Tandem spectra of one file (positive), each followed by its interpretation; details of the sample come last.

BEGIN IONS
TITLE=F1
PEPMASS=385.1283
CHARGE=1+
137.0594 20 C8H9O2+
151.0382 16 C8H7O3+
153.0553 58 C8H9O3+
167.0691 14
177.0567 16
191.0694 44 C11H11O3+
267.1054 13
277.0845 13 C18H13O3+
280.0779 12
295.0961 20 C18H15O4+ (C3H6O3 lost)
323.0910 100 C19H15O5+ (C2H6O2 lost)
324.0912 17
337.1053 21 C20H17O5+ (CH4O2 lost)
339.1249 14
355.1178 72 C20H19O6+ (CH2O lost)
356.1200 21
357.1348 13
369.1369 21
END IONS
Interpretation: Composition C21H21O7+; not identified further. Estimated probability 0.98. Observed at 237 s.

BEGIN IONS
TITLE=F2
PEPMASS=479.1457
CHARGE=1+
145.0291 3
167.0715 5
177.0520 4 C8H10NaO3+
219.1040 4
229.0798 2
249.0729 2
251.0272 3
251.0683 100 C14H12NaO3+
252.0694 19
259.0936 2
269.0789 14 C14H14NaO4+
365.1027 2
371.0952 3
END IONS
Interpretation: Composition C28H24NaO6+; not identified further. Estimated probability 0.99. Observed at 237 s.

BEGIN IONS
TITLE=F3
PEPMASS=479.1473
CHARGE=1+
163.0419 3
177.0532 3
189.0882 2
219.1022 12 C13H15O3+
221.1027 2
229.0901 4
250.2250 2
251.0683 100 C14H12NaO3+
252.0720 13
253.0833 5 C14H14NaO3+
257.0970 3
269.0778 19 C14H14NaO4+
270.0812 3
337.1168 2
359.6729 2
END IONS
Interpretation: Composition C28H24NaO6+; not identified further. Estimated probability 0.99. Observed at 238 s.

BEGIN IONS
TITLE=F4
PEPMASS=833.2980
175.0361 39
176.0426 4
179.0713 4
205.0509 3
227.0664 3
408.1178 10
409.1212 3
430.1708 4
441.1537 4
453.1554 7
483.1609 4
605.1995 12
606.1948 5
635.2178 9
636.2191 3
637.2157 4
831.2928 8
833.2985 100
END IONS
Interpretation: Unknown. Observed at 250 s.

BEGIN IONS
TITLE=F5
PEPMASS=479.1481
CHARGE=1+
229.0901 3
251.0687 100 C14H12NaO3+
251.1318 4
252.0741 16
269.0814 16 C16H13O4+
END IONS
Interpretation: Composition C28H24NaO6+; not identified further. Estimated probability 0.99. Observed at 224 s.

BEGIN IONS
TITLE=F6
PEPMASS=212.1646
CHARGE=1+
79.0523 2
100.0760 5 C5H10NO+
107.0860 2 C8H11+
111.0778 2
116.0601 2
125.9822 2
127.0563 1
127.1091 2
133.1014 1 C10H13+ (C2H9NO2 lost)
135.1173 25 C10H15+ (C2H7NO2 lost)
136.1203 9
152.0668 1
153.1243 5
171.0434 1
176.0435 1
197.0260 2
197.0602 2
212.1648 100 C12H22NO2+ precursor
END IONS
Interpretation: Composition C12H22NO2+; not identified further. Estimated probability 0.99. Observed at 231 s.

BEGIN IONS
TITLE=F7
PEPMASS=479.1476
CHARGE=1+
229.0871 4
251.0685 100 C14H12NaO3+
252.0737 15
253.0742 2
269.0770 19 C14H14NaO4+
END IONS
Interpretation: Composition C28H24NaO6+; not identified further. Estimated probability 0.99. Observed at 227 s.

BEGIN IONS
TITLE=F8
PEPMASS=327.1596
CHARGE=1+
183.0795 6 C13H11O+
185.0601 5 C12H9O2+
194.0733 5 C14H10O+•
203.0327 6 C11H7O4+
211.0775 6
213.0535 7 C13H9O3+
227.0705 7 C14H11O3+
228.0737 5
239.0704 32 C15H11O3+ (C5H12O lost)
241.0494 14 C14H9O4+ (C6H14 lost)
253.0862 6 C16H13O3+ (C4H10O lost)
255.0623 7
271.0967 24 C16H15O4+ (C4H8 lost)
281.1190 6
285.1124 30 C17H17O4+ (C3H6 lost)
297.1125 20 C18H17O4+ (C2H6 lost)
307.0986 7
327.1591 100 C20H23O4+ precursor
END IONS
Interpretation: Composition C20H23O4+; not identified further. Estimated probability 1.00. Observed at 224 s.

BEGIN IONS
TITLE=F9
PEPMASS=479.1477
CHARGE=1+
167.0690 4
176.0808 2
191.9736 2
230.0893 2
251.0304 3
251.0683 100 C14H12NaO3+
252.0722 17
253.0799 3
269.0793 18
270.0261 2
292.8150 3
347.0939 2
352.1341 3
376.6861 2
380.1149 4
383.6764 12
384.1701 6
389.1529 5
END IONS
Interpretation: Composition C28H24NaO6+; not identified further. Estimated probability 0.99. Observed at 233 s.

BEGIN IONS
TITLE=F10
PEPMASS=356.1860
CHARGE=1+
84.0799 3 C5H10N+
93.0690 4 C7H9+
107.0865 2
121.1025 3
135.1162 6 C10H15+
136.1259 2
137.0597 2 C8H9O2+
152.1427 5 C10H18N+
163.0395 34 C9H7O3+
164.0425 4
194.1532 2 C12H20NO+
195.1616 5
201.0544 4 C12H9O3+
305.0785 5
314.1778 3
325.1128 2
337.1071 4
356.1859 100 C21H26NO4+ precursor
END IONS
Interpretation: Composition C21H26NO4+; not identified further. Estimated probability 0.99. Observed at 230 s.

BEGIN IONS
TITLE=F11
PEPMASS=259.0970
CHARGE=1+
173.0610 2
177.0552 2 C10H9O3+ (C5H6O lost)
187.0401 2
189.0553 7 C11H9O3+ (C4H6O lost)
201.0544 7 C12H9O3+ (C3H6O lost)
203.0349 2
205.0493 8 C11H9O4+ (C4H6 lost)
213.0549 4 C13H9O3+ (C2H6O lost)
217.0499 7 C12H9O4+ (C3H6 lost)
217.0865 2 C13H13O3+ (C2H2O lost)
227.0687 13
229.0498 33 C13H9O4+ (C2H6 lost)
230.0521 5
231.0619 2
243.0658 4 C14H11O4+ (CH4 lost)
243.1001 2
244.0724 4 C14H12O4+•
259.0970 100 C15H15O4+ precursor
END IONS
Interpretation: Ion C15H15O4+, likely [M+H]+ of C15H14O4; structure open. Estimated probability 0.90. Observed at 227 s.
Structure candidates for C15H14O4 [M+H]+, most likely first: 0.24 Xanthoxyletin, COc1c2c(cc3oc(=O)ccc13)OC(C)(C)C=C2 | 0.07 5-Methoxyseselin, COc1cc2c(c3oc(=O)ccc13)C=CC(C)(C)O2 | 0.69 not listed

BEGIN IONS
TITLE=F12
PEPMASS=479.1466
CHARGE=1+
251.0696 100 C16H11O3+
252.0741 11
269.0804 21 C16H13O4+
270.0827 3
383.6809 3
384.1703 2
389.1569 2
389.6557 5
END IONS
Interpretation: Composition C28H24NaO6+; not identified further. Estimated probability 0.99. Observed at 232 s.

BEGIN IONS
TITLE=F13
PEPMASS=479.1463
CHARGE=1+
229.0872 5
230.0929 3
249.1448 3
251.0682 100 C14H12NaO3+
252.0719 16
253.0747 8
269.0809 15 C16H13O4+
270.0807 5
391.1022 2
END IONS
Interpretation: Composition C28H24NaO6+; not identified further. Likely class: Coumarins and derivatives. Estimated probability 0.99. Observed at 226 s.

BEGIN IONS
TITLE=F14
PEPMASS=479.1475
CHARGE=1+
131.0498 2
189.1565 2
251.0681 100 C14H12NaO3+
252.0724 15
253.0704 3
269.0791 13 C14H14NaO4+
270.0844 5
293.1532 2
383.6772 3
384.1864 3
389.1552 3
END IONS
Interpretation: Composition C28H24NaO6+; not identified further. Likely class: Coumarins and derivatives. Estimated probability 0.99. Observed at 235 s.

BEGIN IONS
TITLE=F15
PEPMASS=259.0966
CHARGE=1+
161.0594 3 C10H9O2+ (C5H6O2 lost)
189.0552 6 C11H9O3+ (C4H6O lost)
199.0741 2
201.0542 5 C12H9O3+ (C3H6O lost)
202.0260 4 C11H6O4+•
205.0497 7 C11H9O4+ (C4H6 lost)
206.0554 2
213.0537 4 C13H9O3+ (C2H6O lost)
217.0506 8
217.0846 3
227.0706 12 C14H11O3+ (CH4O lost)
228.0791 2
229.0493 34 C13H9O4+ (C2H6 lost)
230.0524 2
243.0647 3 C14H11O4+ (CH4 lost)
243.1028 2
244.0730 6 C14H12O4+•
259.0969 100 C15H15O4+ precursor
END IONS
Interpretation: Composition C15H15O4+; not identified further. Estimated probability 1.00. Observed at 228 s.

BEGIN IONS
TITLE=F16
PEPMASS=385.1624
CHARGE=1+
126.0646 1
193.1226 2 C12H17O2+
194.1251 2
214.0258 2
215.0312 16 C10H8NaO4+
216.0374 2
233.0438 1
385.1628 100 C20H26NaO6+ precursor
END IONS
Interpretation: Ion C20H26NaO6+, likely [M+Na]+ of C20H26O6; structure open. Likely class: Coumarins and derivatives. Estimated probability 0.99. Observed at 244 s.
Structure candidates for C20H26O6 [M+Na]+, most likely first: 0.16 COc1c(OCC=C(C)CCC(O)C(C)(C)O)ccc2ccc(=O)oc12 | 0.05 COc1cc2ccc(=O)oc2cc1OCC=C(C)CCC(O)C(C)(C)O | 0.04 COc1cc2ccc(=O)oc2cc1OCC=C(C)C(O)CCC(C)(C)O | 0.75 not listed

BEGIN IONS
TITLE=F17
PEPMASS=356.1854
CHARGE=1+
84.0806 4 C5H10N+
93.0696 3 C7H9+
107.0860 3 C8H11+
119.0487 2 C8H7O+
121.1009 2
126.0905 2
127.0996 4
135.1175 6 C10H15+
136.1228 4
152.1432 7 C10H18N+
153.1312 2
163.0387 46 C9H7O3+
164.0410 5
194.1554 1
195.1622 3
201.0538 1
314.1747 2
356.1859 100 C21H26NO4+ precursor
END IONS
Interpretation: Composition C21H26NO4+; not identified further. Estimated probability 0.99. Observed at 228 s.

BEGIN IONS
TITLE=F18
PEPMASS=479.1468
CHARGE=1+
89.0578 3
163.0366 2
167.0711 12
175.0401 3
177.0534 3
211.1016 2
220.0516 2
229.0856 4 C14H13O3+
229.1336 2
251.0680 100 C14H12NaO3+
252.0738 17
255.0613 3
269.0780 20 C14H14NaO4+
270.0879 3
371.1003 2
END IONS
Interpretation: Composition C28H24NaO6+; not identified further. Estimated probability 0.99. Observed at 236 s.

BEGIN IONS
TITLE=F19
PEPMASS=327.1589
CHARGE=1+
107.0866 5
135.1153 9
193.0492 14 C10H9O4+
205.0500 7 C11H9O4+
211.0754 4 C14H11O2+
213.0539 9 C13H9O3+
239.0700 24 C15H11O3+ (C5H12O lost)
241.0486 7 C14H9O4+ (C6H14 lost)
242.0532 4
243.0670 5
253.0847 5 C16H13O3+ (C4H10O lost)
255.0670 12
256.0656 4
259.0965 8 C15H15O4+ (C5H8 lost)
271.0970 20 C16H15O4+ (C4H8 lost)
285.1105 21 C17H17O4+ (C3H6 lost)
297.1124 15 C18H17O4+ (C2H6 lost)
327.1591 100 C20H23O4+ precursor
END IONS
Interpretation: Ion C20H23O4+, likely [M+H]+ of C20H22O4; structure open. Estimated probability 0.93. Observed at 244 s.
Structure candidates for C20H22O4 [M+H]+, most likely first: 0.29 Dentatin, C=CC(C)(C)c1c2c(c(OC)c3ccc(=O)oc13)C=CC(C)(C)O2 | 0.17 C=CC(C)(C)c1c(OC)c2c(c3ccc(=O)oc13)OC(C)(C)C=C2 | 0.54 not listed

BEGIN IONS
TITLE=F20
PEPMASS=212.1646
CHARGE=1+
84.9590 4
93.0697 5 C7H9+
100.0747 7 C5H10NO+
107.0842 4
125.9842 3
127.0550 2
135.1166 31 C10H15+ (C2H7NO2 lost)
135.1420 2
136.1194 9
147.0284 2
152.0331 2
153.1241 4
160.0452 2
176.0452 3
185.0571 2
190.0523 2
201.0193 2
212.1653 100 C12H22NO2+ precursor
END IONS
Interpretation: Composition C12H22NO2+; not identified further. Estimated probability 0.97. Observed at 228 s.

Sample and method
Organism: Citrus sinensis
MS platform: maXis 4G
Preparation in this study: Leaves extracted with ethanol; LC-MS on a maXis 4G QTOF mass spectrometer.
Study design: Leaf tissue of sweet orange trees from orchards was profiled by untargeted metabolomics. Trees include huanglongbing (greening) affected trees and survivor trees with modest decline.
Material: leaf
Method: maXis 4G LC-MS
Extract: ethanol
Study: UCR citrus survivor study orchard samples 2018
Tags: citrus, greening, HLB, leaf, orchard, florida
Repository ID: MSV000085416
